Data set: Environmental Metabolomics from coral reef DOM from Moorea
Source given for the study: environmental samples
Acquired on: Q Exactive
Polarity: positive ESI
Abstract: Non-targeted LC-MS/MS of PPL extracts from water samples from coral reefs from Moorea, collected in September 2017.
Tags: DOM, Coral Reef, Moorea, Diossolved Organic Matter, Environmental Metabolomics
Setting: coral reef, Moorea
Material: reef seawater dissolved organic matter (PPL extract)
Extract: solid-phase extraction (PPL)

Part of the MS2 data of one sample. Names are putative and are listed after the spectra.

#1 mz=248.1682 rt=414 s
231.142=100[C12H23O2S+ (loss of NH3)]  153.128=76[C10H17O+ (loss of C2H9NOS)]  135.117=61[C10H15+]
171.138=18[C10H19O2+ (loss of C2H7NS)]  97.065=17[C6H9O+]  107.086=14[C8H11+]
81.070=13[C6H9+]  95.086=12[C7H11+]  93.070=12[C7H9+]
216.103=11  109.101=9[C8H13+]  141.091=8[C8H13O2+]
248.168=7[C12H26NO2S+ (precursor)]  143.089=6[C8H15S+]
#2 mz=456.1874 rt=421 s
265.107=100[C14H17O5+]  149.024=96[C8H5O3+]  215.092=56[C10H15O5+]
207.066=51[C11H11O4+]  157.050=42[C7H9O4+]  99.008=9[C4H3O3+]
189.055=6[C11H9O3+]  161.060=4  139.039=3
421.148=3  447.346=3
#3 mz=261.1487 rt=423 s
261.149=100[C16H21O3+ (precursor)]  243.138=49[C16H19O2+ (loss of H2O)]  97.065=46[C6H9O+]
109.065=43[C7H9O+]  215.143=24[C15H19O+ (loss of CH2O2)]  147.081=22[C10H11O+]
197.133=12[C15H17+ (loss of CH2O2 + H2O)]  157.102=9[C12H13+]  123.081=8[C8H11O+]
83.049=7[C5H7O+]  119.086=6[C9H11+]  91.054=6[C7H7+]
155.086=5[C12H11+]  187.148=5[C14H19+ (loss of C2H2O3)]
#4 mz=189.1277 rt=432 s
189.128=100[C13H17O+ (precursor)]  171.117=54[C13H15+ (loss of H2O)]  156.094=25[C12H12+•]
145.101=18[C11H13+ (loss of C2H4O)]  147.117=16[C11H15+ (loss of C2H2O)]  159.117=12[C12H15+ (loss of CH2O)]
119.086=11[C9H11+ (loss of C4H6O)]  147.081=7[C10H11O+ (loss of C3H6)]  105.070=6[C8H9+ (loss of C5H8O)]
143.086=6[C11H11+ (loss of C2H6O)]  174.104=5[C12H14O+•]  133.101=4[C10H13+ (loss of C3H4O)]
161.096=4[C11H13O+ (loss of C2H4)]  131.086=4[C10H11+ (loss of C3H6O)]
#5 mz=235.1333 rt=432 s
235.133=100[C14H19O3+ (precursor)]  177.091=39[C11H13O2+ (loss of C3H6O)]  193.123=31
175.112=27[C12H15O+ (loss of C2H4O2)]  189.128=23[C13H17O+ (loss of CH2O2)]  217.123=22[C14H17O2+ (loss of H2O)]
119.086=22[C9H11+]  147.117=21[C11H15+ (loss of C3H4O3)]  109.029=18
133.101=18[C10H13+]  105.070=18[C8H9+]  151.075=18[C9H11O2+ (loss of C5H8O)]
107.086=15[C8H11+]  175.076=14[C11H11O2+ (loss of C3H8O)]
#6 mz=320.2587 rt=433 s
320.259=100[C20H34NO2+ (precursor)]  95.086=38[C7H11+]  303.158=34
109.101=23[C8H13+]  81.070=21[C6H9+]  257.131=20
302.180=19  121.101=19[C9H13+]  135.117=18[C10H15+]
107.086=17[C8H11+]  133.101=16[C10H13+]  93.070=16[C7H9+]
149.133=14[C11H17+]  288.233=13[C19H30NO+ (loss of CH4O)]
#7 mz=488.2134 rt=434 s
171.065=100[C8H11O4+]  149.024=51[C8H5O3+]  207.066=33[C11H11O4+]
113.023=33[C5H5O3+]  247.118=26[C11H19O6+]  265.107=24[C14H17O5+]
189.076=8[C8H13O5+]  103.039=6[C4H7O3+]  215.092=5[C10H15O5+]
161.081=5[C7H13O4+]  87.044=4[C4H7O2+]  453.173=3
85.029=2
#8 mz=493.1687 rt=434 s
493.168=100[C22H30NaO11+ (precursor)]  149.024=48[C8H5O3+]  207.066=34[C11H11O4+]
265.107=32[C14H17O5+]  269.100=18[C11H18NaO6+]  229.069=10[C8H14NaO6+]
171.066=9[C8H11O4+]  113.024=7[C5H5O3+]  193.047=4[C8H10NaO4+]
189.055=3[C11H9O3+]  161.060=3[C10H9O2+]  287.114=3[C13H19O7+]
121.101=3[C9H13+]  107.086=3[C8H11+]
#9 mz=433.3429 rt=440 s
143.118=100[C7H15N2O+]  84.081=45[C5H10N+]  433.343=32[C26H45N2O3+ (precursor)]
114.091=26[C6H12NO+]  131.118=3
#10 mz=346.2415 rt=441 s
329.214=100[C18H33O3S+ (loss of NH3)]  95.086=97[C7H11+]  311.205=92[C18H31O2S+ (loss of H2O + NH3)]
81.070=74[C6H9+]  109.101=72[C8H13+]  191.180=67[C14H23+]
121.101=64[C9H13+]  346.240=58[C18H36NO3S+ (precursor)]  233.190=49[C16H25O+]
107.086=48[C8H11+]  93.070=46[C7H9+]  135.117=43[C10H15+]
215.180=39[C16H23+]  123.117=36[C9H15+]
#11 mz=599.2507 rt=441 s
599.250=100[C33H35N4O7+ (precursor)]  240.126=23[C15H16N2O+•]  581.240=12[C33H33N4O6+ (loss of H2O)]
285.124=10[C16H17N2O3+]  267.113=8[C16H15N2O2+]  567.375=6
241.135=6[C15H17N2O+]  495.200=5[C26H29N3O7+•]  107.085=4[C8H11+]
531.351=3  341.114=3[C18H17N2O5+]  549.360=2
255.114=2[C15H15N2O2+]  109.065=2[C7H9O+]
#12 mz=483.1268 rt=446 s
483.127=100[C23H24NaO10+ (precursor)]  335.110=80[C15H20NaO7+]  277.068=69[C12H14NaO6+]
149.024=51[C8H5O3+]  129.052=42[C4H10NaO3+]  207.066=20[C11H11O4+]
295.118=11[C15H19O6+]  89.060=4[C4H9O2+]  189.055=3[C11H9O3+]
317.100=3[C15H18NaO6+]  161.060=3
#13 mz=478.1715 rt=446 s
149.024=100[C8H5O3+]  207.066=91[C11H11O4+]  295.118=19[C15H19O6+]
89.060=10[C4H9O2+]  193.050=9[C10H9O4+]  189.055=4
161.060=3  237.076=2  447.348=2
443.133=2
#14 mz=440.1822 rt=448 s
422.172=100[C23H24N3O5+ (loss of H2O)]  404.161=72[C23H22N3O4+ (loss of 2 H2O)]  362.151=26[C21H20N3O3+ (loss of C2H6O3)]
389.138=16[C22H19N3O4+•]  380.161=12[C21H22N3O4+ (loss of C2H4O2)]  405.191=9
358.156=7[C22H20N3O2+ (loss of CH6O4)]  386.151=7[C23H20N3O3+ (loss of 3 H2O)]  320.139=7[C19H18N3O2+]
376.169=6  363.164=6  423.203=5
107.086=5[C8H11+]  133.101=5[C10H13+]
#15 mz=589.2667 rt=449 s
571.256=100[C32H35N4O6+ (loss of H2O)]  241.134=34[C15H17N2O+]  327.134=32[C18H19N2O4+]
269.129=25[C16H17N2O2+]  553.245=14[C32H33N4O5+ (loss of 2 H2O)]  243.113=9[C14H15N2O2+]
543.261=9[C31H35N4O5+ (loss of CH2O2)]  535.235=6[C32H31N4O4+ (loss of 3 H2O)]  285.124=6[C16H17N2O3+]
174.092=4[C11H12NO+]  303.134=4  525.250=3
299.139=3  213.139=2
#16 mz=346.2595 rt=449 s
346.259=100[C18H36NO5+ (precursor)]  111.117=44[C8H15+]  85.029=34[C4H5O2+]
143.143=26[C9H19O+]  153.128=12[C10H17O+]  255.159=11
122.027=8  287.186=7[C15H27O5+ (loss of C3H9N)]  135.117=6[C10H15+]
144.102=5[C7H14NO2+]  185.154=5[C11H21O2+]  165.128=5[C11H17O+]
164.038=4  107.086=4[C8H11+]
#17 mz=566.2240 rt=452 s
149.024=100[C8H5O3+]  295.118=30[C15H19O6+]  207.066=25[C11H11O4+]
89.060=23[C4H9O2+]  193.050=19[C10H9O4+]  237.076=6[C12H13O5+]
281.102=6[C14H17O6+]  473.145=5[C24H25O10+ (loss of C3H11NO2)]  189.055=5[C11H9O3+]
251.091=5[C13H15O5+]  443.134=4  531.186=3
161.060=2
#18 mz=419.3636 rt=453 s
143.118=100[C7H15N2O+]  84.081=44[C5H10N+]  114.092=26[C6H12NO+]
419.364=25[C26H47N2O2+ (precursor)]  401.354=7[C26H45N2O+ (loss of H2O)]  131.118=3
#19 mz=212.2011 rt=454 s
212.202=100[C13H26NO+ (precursor)]  177.164=89[C13H21+ (loss of H2O + NH3)]  97.101=63[C7H13+]
95.086=53[C7H11+]  195.175=49[C13H23O+ (loss of NH3)]  121.101=49
81.070=48[C6H9+]  83.086=44[C6H11+]  107.086=36[C8H11+]
135.117=36[C10H15+ (loss of C3H11NO)]  93.070=36[C7H9+]  133.053=28
97.065=28[C6H9O+]  125.096=26[C8H13O+ (loss of C5H13N)]
#20 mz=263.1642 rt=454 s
263.164=100[C16H23O3+ (precursor)]  161.096=11[C11H13O+]  245.154=10[C16H21O2+ (loss of H2O)]
147.081=10[C10H11O+]  203.144=10[C14H19O+ (loss of C2H4O2)]  119.086=9[C9H11+]
189.091=8[C12H13O2+ (loss of C4H10O)]  191.071=8  207.102=8[C12H15O3+ (loss of C4H8)]
133.101=7[C10H13+]  159.117=6[C12H15+]  185.133=5[C14H17+ (loss of C2H6O3)]
135.080=4[C9H11O+]  157.101=4[C12H13+]

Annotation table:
1 (248.1682): Ion formula probably C12H26NO2S+. Confidence 0.80.
2 (456.1874): C21H30NO10+; most likely C21H26O10 as [M+NH4]+. No structure assigned. Confidence 0.93.
3 (261.1487): C16H21O3+; most likely C16H20O3 as [M+H]+. No structure assigned.
4 (189.1277): The ion is C13H17O+. Confidence 1.00.
5 (235.1333): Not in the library, but it fragments like Eremofortin B (CC(C)=C1CC2(C)C(=CC1=O)C1OC1C(O)C2C) offset by -14.0157 = -CH2. (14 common, 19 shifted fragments) So [M+H]+ of C14H18O3. The scaffold is a hypothesis.
6 (320.2587): The ion is C20H34NO2+.
7 (488.2134): C22H34NO11+; most likely C22H30O11 as [M+NH4]+. No structure assigned. Likely class: Carboxylic acids and derivatives.
8 (493.1687): C22H30NaO11+; most likely C22H30O11 as [M+Na]+. No structure assigned. Confidence 0.95.
9 (433.3429): Ion formula probably C26H45N2O3+. Confidence 0.64.
10 (346.2415): C18H36NO3S+; most likely C18H32O3S as [M+NH4]+. No structure assigned.
11 (599.2507): C33H35N4O7+; most likely C33H34N4O7 as [M+H]+. No structure assigned. Likely class: Tetrapyrroles and derivatives. Confidence 0.91.
Structure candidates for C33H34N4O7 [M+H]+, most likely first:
C=CC1=C(C)C(=Cc2[nH]c(C(=O)c3[nH]c(C=C4NC(=O)C(C)=C4CCC(=O)O)c(CCC(=O)O)c3C)c(C)c2C=C)NC1=O 9%
C=CC1=C(C)C(=O)NC1=Cc1[nH]c(C(=O)c2[nH]c(C=C3NC(=O)C(C)=C3CCC(=O)O)c(CCC(=O)O)c2C)c(C=C)c1C 9%
C=CC1=C(C)C(=Cc2[nH]c(C(=O)c3[nH]c(C=C4NC(=O)C(C)=C4C=C)c(C)c3CCC(=O)O)c(CCC(=O)O)c2C)NC1=O 3%
not listed 79%
12 (483.1268): C23H24NaO10+; most likely C23H24O10 as [M+Na]+. No structure assigned. Confidence 0.98.
13 (478.1715): C23H28NO10+; most likely C23H24O10 as [M+NH4]+. No structure assigned. Likely class: Carboxylic acids and derivatives.
14 (440.1822): C23H26N3O6+; most likely C23H25N3O6 as [M+H]+. No structure assigned. Likely class: Tetrapyrroles and derivatives.
15 (589.2667): C32H37N4O7+; most likely C32H36N4O7 as [M+H]+. No structure assigned. Likely class: Tetrapyrroles and derivatives.
16 (346.2595): Fragments are those of a acylcarnitine. Mass fits CAR 11:0;O, C18H35NO5, as [M+H]+.
17 (566.2240): C27H36NO12+; most likely C27H32O12 as [M+NH4]+. No structure assigned. Likely class: Carboxylic acids and derivatives.
18 (419.3636): C26H47N2O2+; most likely C26H46N2O2 as [M+H]+. No structure assigned. Confidence 0.76.
19 (212.2011): The ion is C13H26NO+. Confidence 0.99.
20 (263.1642): Level 3: related to the [M+H-H2O]+ ion of artemisinin, CC1CCC2C(C)C(=O)OC3OC4(C)CCC1C32OO4, with +CH2 -O (-1.9793 Da). 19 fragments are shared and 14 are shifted. Ion formula C16H23O3+. The scaffold is a hypothesis.
